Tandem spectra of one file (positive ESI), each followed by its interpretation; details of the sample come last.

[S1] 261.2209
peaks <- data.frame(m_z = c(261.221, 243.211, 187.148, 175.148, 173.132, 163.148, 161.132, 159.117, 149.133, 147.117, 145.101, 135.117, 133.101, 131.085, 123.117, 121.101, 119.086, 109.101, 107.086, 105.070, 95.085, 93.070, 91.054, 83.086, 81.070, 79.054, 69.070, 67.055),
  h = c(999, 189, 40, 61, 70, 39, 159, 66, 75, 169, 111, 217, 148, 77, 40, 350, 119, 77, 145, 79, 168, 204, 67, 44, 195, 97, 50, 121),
  label = c("C18H29O+ (precursor)", "C18H27+", "C14H19+", "C13H19+", "C13H17+", "C12H19+", "C12H17+", "C12H15+", "C11H17+", "C11H15+", "C11H13+", "C10H15+", "C10H13+", "C10H11+", "C9H15+", "C9H13+", "C9H11+", "C8H13+", "C8H11+", "C8H9+", "C7H11+", "C7H9+", "C7H7+", "C6H11+", "C6H9+", "C6H7+", "C5H9+", "C5H7+"))
Call: Ion formula C18H29O+; adduct and structure open. tR 5.3 min.

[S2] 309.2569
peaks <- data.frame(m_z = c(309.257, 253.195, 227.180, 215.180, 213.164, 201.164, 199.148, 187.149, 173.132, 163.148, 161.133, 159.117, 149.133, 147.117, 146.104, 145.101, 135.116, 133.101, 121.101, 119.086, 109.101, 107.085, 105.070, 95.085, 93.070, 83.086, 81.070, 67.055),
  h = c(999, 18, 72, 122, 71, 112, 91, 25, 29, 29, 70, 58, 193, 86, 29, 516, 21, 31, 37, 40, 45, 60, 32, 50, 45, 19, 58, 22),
  label = c("C23H33+ (precursor)", NA, "C17H23+", "C16H23+", "C16H21+", "C15H21+", "C15H19+", "C14H19+", "C13H17+", "C12H19+", "C12H17+", "C12H15+", "C11H17+", "C11H15+", NA, "C11H13+", "C10H15+", "C10H13+", "C9H13+", "C9H11+", "C8H13+", "C8H11+", "C8H9+", "C7H11+", "C7H9+", NA, "C6H9+", "C5H7+"))
Call: Ion formula C23H33+; adduct and structure open. Possibly formed in the source. tR 5.4 min.

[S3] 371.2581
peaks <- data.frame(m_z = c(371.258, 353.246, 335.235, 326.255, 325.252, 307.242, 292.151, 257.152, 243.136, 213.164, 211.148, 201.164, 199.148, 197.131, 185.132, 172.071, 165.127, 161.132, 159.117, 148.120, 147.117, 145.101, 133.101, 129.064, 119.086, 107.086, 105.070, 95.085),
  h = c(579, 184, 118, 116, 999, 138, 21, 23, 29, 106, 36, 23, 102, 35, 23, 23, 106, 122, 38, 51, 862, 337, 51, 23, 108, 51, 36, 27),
  label = c("C24H35O3+ (precursor)", "C24H33O2+", NA, NA, "C23H33O+", "C23H31+", NA, NA, NA, "C16H21+", NA, NA, "C15H19+", NA, NA, NA, "C11H17O+", "C12H17+", NA, NA, "C11H15+", "C11H13+", "C10H13+", NA, "C9H11+", "C8H11+", NA, NA))
Call: Ion formula C24H35O3+; adduct and structure open. Class: Steroids and steroid derivatives. tR 5.5 min.

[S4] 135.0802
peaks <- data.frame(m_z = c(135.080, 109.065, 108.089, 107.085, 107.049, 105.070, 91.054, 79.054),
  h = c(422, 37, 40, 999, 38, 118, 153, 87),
  label = c("C9H11O+ (precursor)", NA, NA, "C8H11+", NA, "C8H9+", "C7H7+", "C6H7+"))
Call: Ion formula C9H11O+; adduct and structure open. Class: Benzene and substituted derivatives. tR 5.5 min.

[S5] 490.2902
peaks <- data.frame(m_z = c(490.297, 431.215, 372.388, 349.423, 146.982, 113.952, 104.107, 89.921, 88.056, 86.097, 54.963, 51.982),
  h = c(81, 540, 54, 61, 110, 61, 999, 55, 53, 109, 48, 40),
  label = c(NA, "C19H37NaO7P+", NA, NA, "C2H5NaO4P+", NA, "C5H14NO+", NA, NA, "C5H12N+", NA, NA))
Call: Lipid LPC 14:0 (C22H46NO7P, [M+Na]+); chains and positions are not fixed. tR 5.7 min.

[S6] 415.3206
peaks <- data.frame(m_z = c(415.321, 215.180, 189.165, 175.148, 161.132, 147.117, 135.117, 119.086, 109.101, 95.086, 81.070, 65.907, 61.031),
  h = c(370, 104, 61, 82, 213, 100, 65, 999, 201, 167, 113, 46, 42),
  label = c("C27H43O3+ (precursor)", "C16H23+", NA, "C13H19+", "C12H17+", "C11H15+", "C10H15+", "C9H11+", "C8H13+", "C7H11+", "C6H9+", NA, NA))
Call: Ion formula C27H43O3+; adduct and structure open. tR 5.7 min.

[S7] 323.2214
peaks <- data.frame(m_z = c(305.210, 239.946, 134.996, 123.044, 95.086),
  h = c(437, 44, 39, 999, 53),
  label = c("C19H29O3+", NA, NA, "C7H7O2+", "C7H11+"))
Call: Ion C19H31O4+, likely [M+H]+ of C19H30O4; structure open. tR 5.7 min.

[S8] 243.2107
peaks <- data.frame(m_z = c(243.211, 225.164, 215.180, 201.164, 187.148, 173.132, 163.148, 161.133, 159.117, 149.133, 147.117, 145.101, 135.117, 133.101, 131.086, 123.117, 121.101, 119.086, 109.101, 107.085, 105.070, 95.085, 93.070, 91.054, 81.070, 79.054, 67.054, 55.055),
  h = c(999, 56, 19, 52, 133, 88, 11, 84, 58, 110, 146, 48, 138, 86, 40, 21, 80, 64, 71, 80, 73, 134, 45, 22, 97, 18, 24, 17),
  label = c("C18H27+ (precursor)", NA, "C16H23+", "C15H21+", "C14H19+", "C13H17+", "C12H19+", "C12H17+", "C12H15+", "C11H17+", "C11H15+", "C11H13+", "C10H15+", "C10H13+", "C10H11+", "C9H15+", "C9H13+", "C9H11+", "C8H13+", "C8H11+", "C8H9+", "C7H11+", "C7H9+", "C7H7+", "C6H9+", "C6H7+", "C5H7+", "C4H7+"))
Call: Ion formula C18H27+; adduct and structure open. tR 5.7 min.

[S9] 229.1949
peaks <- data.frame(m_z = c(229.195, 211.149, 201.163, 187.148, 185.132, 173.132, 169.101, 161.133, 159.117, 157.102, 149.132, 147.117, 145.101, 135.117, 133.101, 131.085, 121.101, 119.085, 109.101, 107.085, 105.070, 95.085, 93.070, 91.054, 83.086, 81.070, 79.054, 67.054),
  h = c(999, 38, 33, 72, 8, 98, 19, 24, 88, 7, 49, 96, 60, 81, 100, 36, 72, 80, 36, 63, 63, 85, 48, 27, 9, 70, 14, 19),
  label = c("C17H25+ (precursor)", NA, "C15H21+", "C14H19+", "C14H17+", "C13H17+", NA, "C12H17+", "C12H15+", "C12H13+", "C11H17+", "C11H15+", "C11H13+", "C10H15+", "C10H13+", "C10H11+", "C9H13+", "C9H11+", "C8H13+", "C8H11+", "C8H9+", "C7H11+", "C7H9+", "C7H7+", "C6H11+", "C6H9+", "C6H7+", "C5H7+"))
Call: Ion formula C17H25+; adduct and structure open. tR 5.7 min.

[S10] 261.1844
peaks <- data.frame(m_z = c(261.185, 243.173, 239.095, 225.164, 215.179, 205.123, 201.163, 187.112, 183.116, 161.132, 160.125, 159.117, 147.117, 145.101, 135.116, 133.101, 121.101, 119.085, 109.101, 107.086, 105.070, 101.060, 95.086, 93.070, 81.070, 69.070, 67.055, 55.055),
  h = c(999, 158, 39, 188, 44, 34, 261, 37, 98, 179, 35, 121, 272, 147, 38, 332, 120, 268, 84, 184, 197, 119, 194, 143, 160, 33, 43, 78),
  label = c("C17H25O2+ (precursor)", NA, NA, "C17H21+", "C16H23+", "C13H17O2+", "C15H21+", "C13H15O+", "C14H15+", "C12H17+", "C12H16+•", "C12H15+", "C11H15+", "C11H13+", "C10H15+", "C10H13+", "C9H13+", "C9H11+", "C8H13+", "C8H11+", "C8H9+", "C5H9O2+", "C7H11+", "C7H9+", "C6H9+", "C5H9+", "C5H7+", "C4H7+"))
Call: Ion formula C17H25O2+; adduct and structure open. Possibly formed in the source. tR 5.8 min.

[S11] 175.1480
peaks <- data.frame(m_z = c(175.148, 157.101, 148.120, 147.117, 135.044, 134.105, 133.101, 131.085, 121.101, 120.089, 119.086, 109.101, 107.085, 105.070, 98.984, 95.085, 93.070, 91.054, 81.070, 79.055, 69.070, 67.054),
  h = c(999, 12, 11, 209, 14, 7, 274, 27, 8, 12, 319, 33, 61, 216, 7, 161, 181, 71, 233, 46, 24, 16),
  label = c("C13H19+ (precursor)", NA, NA, "C11H15+", NA, NA, "C10H13+", "C10H11+", NA, NA, "C9H11+", "C8H13+", "C8H11+", "C8H9+", NA, "C7H11+", "C7H9+", "C7H7+", "C6H9+", "C6H7+", "C5H9+", "C5H7+"))
Call: Ion formula C13H19+; adduct and structure open. tR 5.8 min.
Ranked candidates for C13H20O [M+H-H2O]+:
- 2,5,5-trimethyl-1,3,6,7-tetrahydronaphthalen-2-ol, CC1(O)CC=C2C(=CCCC2(C)C)C1, p=0.12
- CC1=CC2=CC(O)CC(C)(C)C2CC1 (in silico), p=0.03
- none of these, p=0.85

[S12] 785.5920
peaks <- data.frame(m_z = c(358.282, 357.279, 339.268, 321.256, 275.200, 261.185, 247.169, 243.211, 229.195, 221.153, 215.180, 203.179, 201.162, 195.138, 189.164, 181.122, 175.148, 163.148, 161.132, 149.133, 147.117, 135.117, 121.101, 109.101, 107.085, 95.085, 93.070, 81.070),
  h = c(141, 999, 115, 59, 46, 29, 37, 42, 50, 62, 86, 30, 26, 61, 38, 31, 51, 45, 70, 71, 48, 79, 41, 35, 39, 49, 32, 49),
  label = c(NA, "C24H37O2+", "C24H35O+", "C24H33+", "C18H27O2+", NA, NA, "C18H27+", "C17H25+", "C14H21O2+", "C16H23+", NA, NA, "C12H19O2+", NA, NA, "C13H19+", "C12H19+", "C12H17+", "C11H17+", "C11H15+", "C10H15+", "C9H13+", NA, NA, "C7H11+", NA, "C6H9+"))
Call: Ion formula C48H81O8+; adduct and structure open. Class: Steroids and steroid derivatives. tR 5.8 min.
Ranked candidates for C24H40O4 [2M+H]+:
- Deoxycholic acid, CC(CCC(=O)O)C1CCC2C3CCC4CC(O)CCC4(C)C3CC(O)C12C, p=0.30
- ChenoDeoxyCholic acid, CC(CCC(=O)O)C1CCC2C3C(O)CC4CC(O)CCC4(C)C3CCC12C, p=0.13
- Hyodeoxycholic acid, CC(CCC(=O)O)C1CCC2C3CC(O)C4CC(O)CCC4(C)C3CCC12C, p=0.05
- CC(CCC(=O)O)C1CCC2C3CCC4CC(O)CCC4(C)C3C(O)CC12C, p=0.04
- 1beta,3alpha-Dihydroxy-5beta-cholan-24-oic Acid, CC(CCC(=O)O)C1CCC2C3CCC4CC(O)CC(O)C4(C)C3CCC12C, p=0.03
- none of these, p=0.45

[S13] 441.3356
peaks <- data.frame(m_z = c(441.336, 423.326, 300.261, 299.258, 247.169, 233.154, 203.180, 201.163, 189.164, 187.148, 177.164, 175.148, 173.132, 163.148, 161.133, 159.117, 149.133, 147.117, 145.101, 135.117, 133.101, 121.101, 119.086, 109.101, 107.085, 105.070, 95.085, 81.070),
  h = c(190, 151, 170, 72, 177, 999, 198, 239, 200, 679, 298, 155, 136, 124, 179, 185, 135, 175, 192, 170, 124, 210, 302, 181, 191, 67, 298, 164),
  label = c("C29H45O3+ (precursor)", NA, NA, NA, "C16H23O2+", "C15H21O2+", "C15H23+", "C15H21+", "C14H21+", "C14H19+", "C13H21+", "C13H19+", "C13H17+", "C12H19+", "C12H17+", "C12H15+", "C11H17+", "C11H15+", "C11H13+", "C10H15+", "C10H13+", "C9H13+", "C9H11+", "C8H13+", "C8H11+", "C8H9+", "C7H11+", "C6H9+"))
Call: Level 3: related to the [M+H-2H2O]+ ion of Obeticholic acid, CCC1C(O)C2C3CCC(C(C)CCC(=O)O)C3(C)CCC2C2(C)CCC(O)CC12, with +C3H4O (+56.0262 Da). Ion formula C29H45O3+. Treat the relationship as a lead only. tR 5.8 min.

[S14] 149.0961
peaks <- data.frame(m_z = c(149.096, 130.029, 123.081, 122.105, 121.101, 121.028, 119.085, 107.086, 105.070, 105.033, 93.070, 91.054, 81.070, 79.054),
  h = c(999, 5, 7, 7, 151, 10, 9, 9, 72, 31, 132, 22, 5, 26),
  label = c("C10H13O+ (precursor)", NA, "C8H11O+", NA, "C9H13+", NA, "C9H11+", "C8H11+", "C8H9+", "C7H5O+", "C7H9+", "C7H7+", NA, "C6H7+"))
Call: Ion formula C10H13O+; adduct and structure open. tR 5.8 min.

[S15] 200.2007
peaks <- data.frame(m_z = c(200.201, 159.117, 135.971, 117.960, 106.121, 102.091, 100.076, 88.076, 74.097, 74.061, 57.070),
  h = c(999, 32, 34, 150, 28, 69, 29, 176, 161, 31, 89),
  label = c("C12H26NO+ (precursor)", NA, NA, NA, NA, "C5H12NO+", "C5H10NO+", "C4H10NO+", "C4H12N+", "C3H8NO+", "C4H9+"))
Call: Ion C12H26NO+, likely [M+H]+ of C12H25NO; structure open. Class: Fatty Acyls. tR 6.0 min.
Ranked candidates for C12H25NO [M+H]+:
- N,N-diethyloctanamide, CCCCCCCC(=O)N(CC)CC, p=0.09
- Dodecanamide, CCCCCCCCCCCC(N)=O, p=0.07
- none of these, p=0.84

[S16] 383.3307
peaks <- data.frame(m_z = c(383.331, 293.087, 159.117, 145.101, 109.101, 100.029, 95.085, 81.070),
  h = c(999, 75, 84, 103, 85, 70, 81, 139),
  label = c("C27H43O+ (precursor)", NA, "C12H15+", "C11H13+", "C8H13+", NA, "C7H11+", "C6H9+"))
Call: Ion formula C27H43O+; adduct and structure open. tR 6.0 min.
Ranked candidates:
- CC(C)CCCC(C)C1CCC2C3C(C=O)=C4C=CCCC4(C)C3CCC12C as [M+H]+, p=0.15
- 20,22-dihydroxycholesterol, CC(C)CCC(O)C(C)(O)C1CCC2C3CC=C4CC(O)CCC4(C)C3CCC21C as [M+H-2H2O]+, p=0.12
- CC(C)CCCC(C)C1CCC2C3C=CC4=CCCC(=O)C4(C)C3CCC12C as [M+H]+, p=0.07
- CC(C=O)CCCC(C)C1CCC2C3=CC=C4CCCCC4(C)C3CCC21C as [M+H]+, p=0.05
- none of these, p=0.61

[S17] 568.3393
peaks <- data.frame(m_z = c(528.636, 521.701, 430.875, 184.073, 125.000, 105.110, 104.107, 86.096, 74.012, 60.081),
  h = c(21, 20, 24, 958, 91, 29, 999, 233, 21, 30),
  label = c(NA, NA, NA, "C5H15NO4P+", "C2H6O4P+", NA, "C5H14NO+", "C5H12N+", NA, NA))
Call: Lipid: LPC 22:6 (C30H50NO7P, [M+H]+). The chain is known only by its carbons and double bonds. tR 6.1 min.

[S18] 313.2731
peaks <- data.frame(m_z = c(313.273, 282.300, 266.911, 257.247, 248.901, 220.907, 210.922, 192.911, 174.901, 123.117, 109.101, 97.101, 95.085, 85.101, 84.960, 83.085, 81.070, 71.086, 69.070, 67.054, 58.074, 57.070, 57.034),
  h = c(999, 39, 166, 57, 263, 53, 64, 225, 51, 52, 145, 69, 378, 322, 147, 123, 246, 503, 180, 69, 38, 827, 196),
  label = c("C19H37O3+ (precursor)", NA, NA, "C16H33O2+", NA, NA, NA, NA, NA, "C9H15+", "C8H13+", "C7H13+", "C7H11+", "C6H13+", NA, "C6H11+", "C6H9+", "C5H11+", "C5H9+", "C5H7+", NA, "C4H9+", "C3H5O+"))
Call: Ion formula C19H37O3+; adduct and structure open. Class: Glycerolipids. Possibly formed in the source. tR 6.1 min.

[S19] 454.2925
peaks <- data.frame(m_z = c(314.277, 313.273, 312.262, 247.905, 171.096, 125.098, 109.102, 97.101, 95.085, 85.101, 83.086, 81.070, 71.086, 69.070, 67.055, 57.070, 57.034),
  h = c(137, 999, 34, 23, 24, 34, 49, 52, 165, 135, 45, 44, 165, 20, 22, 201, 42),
  label = c(NA, "C19H37O3+", NA, NA, NA, NA, "C8H13+", "C7H13+", "C7H11+", "C6H13+", "C6H11+", "C6H9+", "C5H11+", NA, NA, "C4H9+", "C3H5O+"))
Call: [M+H]+ of LPE 16:0, C21H44NO7P (rule-based lipid annotation). tR 6.1 min.

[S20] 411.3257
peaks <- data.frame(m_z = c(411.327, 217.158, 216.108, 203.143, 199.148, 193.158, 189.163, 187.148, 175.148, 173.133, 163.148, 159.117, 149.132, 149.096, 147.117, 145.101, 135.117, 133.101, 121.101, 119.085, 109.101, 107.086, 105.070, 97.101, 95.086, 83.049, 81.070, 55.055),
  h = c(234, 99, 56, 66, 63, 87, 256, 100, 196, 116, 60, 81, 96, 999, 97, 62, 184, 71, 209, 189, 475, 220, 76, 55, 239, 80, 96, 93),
  label = c("C28H43O2+ (precursor)", NA, NA, "C14H19O+", "C15H19+", "C13H21O+", "C14H21+", "C14H19+", "C13H19+", "C13H17+", "C12H19+", "C12H15+", "C11H17+", "C10H13O+", "C11H15+", "C11H13+", "C10H15+", "C10H13+", "C9H13+", "C9H11+", "C8H13+", "C8H11+", "C8H9+", "C7H13+", "C7H11+", "C5H7O+", "C6H9+", "C4H7+"))
Call: Ion formula C28H43O2+; adduct and structure open. tR 6.1 min.

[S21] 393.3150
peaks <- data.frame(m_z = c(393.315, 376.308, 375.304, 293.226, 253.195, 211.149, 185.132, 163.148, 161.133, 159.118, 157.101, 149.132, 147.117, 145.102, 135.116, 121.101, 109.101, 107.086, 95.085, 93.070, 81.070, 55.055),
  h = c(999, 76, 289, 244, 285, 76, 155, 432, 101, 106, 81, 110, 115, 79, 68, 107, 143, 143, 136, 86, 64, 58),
  label = c("C28H41O+ (precursor)", NA, "C28H39+", "C22H29+", "C19H25+", "C16H19+", "C14H17+", "C12H19+", "C12H17+", "C12H15+", "C12H13+", "C11H17+", "C11H15+", "C11H13+", "C10H15+", "C9H13+", "C8H13+", "C8H11+", "C7H11+", "C7H9+", "C6H9+", "C4H7+"))
Call: Ion formula C28H41O+; adduct and structure open. tR 6.1 min.

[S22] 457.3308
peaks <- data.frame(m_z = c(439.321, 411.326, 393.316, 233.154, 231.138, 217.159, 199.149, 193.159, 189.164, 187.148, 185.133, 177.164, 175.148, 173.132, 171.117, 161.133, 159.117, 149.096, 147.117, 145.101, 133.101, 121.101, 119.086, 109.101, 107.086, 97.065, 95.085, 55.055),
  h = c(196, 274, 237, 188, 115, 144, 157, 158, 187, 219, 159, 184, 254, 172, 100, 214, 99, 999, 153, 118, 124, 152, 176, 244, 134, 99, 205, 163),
  label = c("C29H43O3+", "C28H43O2+", "C28H41O+", "C15H21O2+", NA, "C15H21O+", NA, "C13H21O+", "C14H21+", "C14H19+", "C14H17+", "C13H21+", "C13H19+", "C13H17+", "C13H15+", "C12H17+", "C12H15+", "C10H13O+", "C11H15+", "C11H13+", "C10H13+", "C9H13+", "C9H11+", "C8H13+", "C8H11+", "C6H9O+", "C7H11+", NA))
Call: Level 3: related to the [M+H]+ ion of Betulonic acid, C=C(C)C1CCC2(C(=O)O)CCC3(C)C(CCC4C5(C)CCC(=O)C(C)(C)C5CCC43C)C12, with +O -CH2 (+1.9793 Da). Likely C29H44O4, observed as [M+H]+. The scaffold is a hypothesis. tR 6.1 min.

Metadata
Organism: Rattus
MS platform: Q Exactive
Preparation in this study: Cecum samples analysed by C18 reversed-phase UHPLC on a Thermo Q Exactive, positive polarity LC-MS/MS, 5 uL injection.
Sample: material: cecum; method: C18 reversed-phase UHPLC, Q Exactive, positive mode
Dataset: SEED - Rat Cecum
Repository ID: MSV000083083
